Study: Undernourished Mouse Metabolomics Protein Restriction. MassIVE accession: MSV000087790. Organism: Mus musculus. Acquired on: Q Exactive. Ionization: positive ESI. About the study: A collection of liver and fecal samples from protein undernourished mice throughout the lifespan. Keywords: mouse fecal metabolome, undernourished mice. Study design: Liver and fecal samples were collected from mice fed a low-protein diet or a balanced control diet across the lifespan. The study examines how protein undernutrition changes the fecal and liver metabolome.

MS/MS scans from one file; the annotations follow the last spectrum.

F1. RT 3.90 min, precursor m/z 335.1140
m/z 65.039 [17](C5H5+) 67.055 [14](C5H7+) 93.034 [21](C6H5O+) 95.049 [10](C6H7O+) 97.065 [28](C6H9O+) 107.050 [15](C7H7O+) 121.029 [18](C7H5O2+) 123.045 [31](C7H7O2+) 135.045 [19](C8H7O2+) 137.024 [100](C7H5O3+) 137.060 [71](C8H9O2+) 149.060 [15](C9H9O2+) 151.040 [13](C8H7O3+) 153.055 [41](C8H9O3+) 164.047 [14](C9H8O3+•) 181.050 [19](C9H9O4+) 299.091 [12](C17H15O5+ loss of 2 H2O) 335.111 [10](C17H19O7+ precursor).
F2. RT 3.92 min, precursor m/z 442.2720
m/z 72.081 [69](C4H10N+) 100.076 [6](C5H10NO+) 107.050 [72](C7H7O+) 112.112 [6](C7H14N+) 149.060 [11](C9H9O2+) 205.134 [20](C12H17N2O+) 206.118 [93](C12H16NO2+) 220.134 [6](C13H18NO2+) 276.208 [6](C16H26N3O+) 277.192 [6](C16H25N2O2+) 294.219 [5](C16H28N3O2+) 425.244 [7](C25H33N2O4+ loss of NH3) 442.271 [100](C25H36N3O4+ precursor).
F3. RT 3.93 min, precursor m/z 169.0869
m/z 67.055 [4](C5H7+) 69.034 [34](C4H5O+) 71.049 [7](C4H7O+ loss of C5H6O2) 79.054 [8](C6H7+ loss of C3H6O3) 81.070 [53](C6H9+ loss of C3H4O3) 85.065 [12](C5H9O+ loss of C4H4O2) 95.086 [11](C7H11+ loss of C2H2O3) 99.081 [13](C6H11O+ loss of C3H2O2) 109.065 [100](C7H9O+ loss of C2H4O2) 111.044 [84](C6H7O2+ loss of C3H6O) 123.081 [76](C8H11O+ loss of CH2O2) 127.076 [44](C7H11O2+ loss of C2H2O) 141.055 [8](C7H9O3+ loss of C2H4) 141.091 [10](C8H13O2+ loss of CO) 141.139 [5] 151.077 [14](C9H11O2+ loss of H2O) 169.087 [42](C9H13O3+ precursor).
F4. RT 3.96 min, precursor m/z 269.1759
m/z 69.070 [14](C5H9+) 81.070 [32](C6H9+) 93.070 [23](C7H9+) 95.086 [30](C7H11+) 105.070 [19](C8H9+) 107.086 [21](C8H11+) 109.102 [18](C8H13+) 119.086 [19](C9H11+) 133.102 [18](C10H13+) 135.081 [20](C9H11O+) 145.102 [12](C11H13+) 151.112 [16](C10H15O+) 173.133 [14](C13H17+ loss of C2H8O4) 179.108 [21] 191.143 [12] 233.154 [36](C15H21O2+ loss of 2 H2O) 251.165 [28](C15H23O3+ loss of H2O) 269.175 [100](C15H25O4+ precursor).
F5. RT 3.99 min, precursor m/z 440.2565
m/z 72.081 [51](C4H10N+) 91.055 [12](C7H7+) 107.049 [39](C7H7O+) 119.050 [22](C8H7O+) 147.045 [100](C9H7O2+) 149.060 [8](C9H9O2+) 167.071 [51](C9H11O3+) 203.070 [5](C12H11O3+) 205.135 [4](C12H17N2O+) 206.118 [83](C12H16NO2+) 218.118 [5](C13H16NO2+) 223.145 [6](C12H19N2O2+) 277.192 [12](C16H25N2O2+) 294.219 [34](C16H28N3O2+) 339.124 [10] 357.134 [4] 375.145 [36] 440.255 [77](C25H34N3O4+ precursor).

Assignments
F1 (335.1140): Ion C17H19O7+, likely [M+H]+ of C17H18O7; structure open.
Possible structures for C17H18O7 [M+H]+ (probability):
COc1cc(CO)ccc1OC(CO)C(=O)c1ccc(O)c(O)c1 (in silico) 0.19
something else 0.81
F2 (442.2720): Ion C25H36N3O4+, likely [M+H]+ of C25H35N3O4; structure open. Class: Phenols. Estimated probability 0.98.
Possible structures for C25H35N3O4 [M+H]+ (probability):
NCCCCN(CCCNC(=O)CCc1ccc(O)cc1)C(=O)CCc1ccc(O)cc1 (in silico) 0.17
O=C(CCc1ccc(O)cc1)NCCCCNCCCNC(=O)CCc1ccc(O)cc1 (in silico) 0.03
something else 0.80
F3 (169.0869): Composition C9H13O3+; not identified further. Estimated probability 1.00.
F4 (269.1759): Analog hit: FA 18:2;O3 | [M+H-H2O]+ | delta -42.0470 | -C3H6. (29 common, 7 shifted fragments) Ion formula C15H25O4+. Treat the relationship as a lead only.
F5 (440.2565): Ion C25H34N3O4+, likely [M+H]+ of C25H33N3O4; structure open. Estimated probability 0.99.
Possible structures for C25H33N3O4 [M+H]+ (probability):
O=C(C=Cc1ccc(O)cc1)NCCCCNCCCNC(=O)CCc1ccc(O)cc1 (in silico) 0.11
NCCCCN(CCCNC(=O)CCc1ccc(O)cc1)C(=O)C=Cc1ccc(O)cc1 (in silico) 0.08
something else 0.81
